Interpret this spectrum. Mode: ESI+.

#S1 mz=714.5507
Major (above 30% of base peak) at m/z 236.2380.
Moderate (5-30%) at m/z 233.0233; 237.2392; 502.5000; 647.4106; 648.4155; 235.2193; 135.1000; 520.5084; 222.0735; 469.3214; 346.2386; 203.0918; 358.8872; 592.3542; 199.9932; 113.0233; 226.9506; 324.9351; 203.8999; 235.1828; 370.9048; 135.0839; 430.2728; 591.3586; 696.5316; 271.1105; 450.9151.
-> Composition C40H76NO9+; not identified further. Estimated probability 0.95. Eluted at 9.9 min.
Peaks: 113.0233: C5H5O3+; 203.0918: C9H15O5+; 236.2380: C16H30N+; 271.1105: C20H15O+; 346.2386: C21H32NO3+; 502.5000: C34H64NO+; 520.5084: C34H66NO2+

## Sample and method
Source given for the study: Porites
Mass spectrometer: maXis
Run details: method: maXis QTOF
Title: Coral Interface Metabolomics
Keywords: Coral
Repository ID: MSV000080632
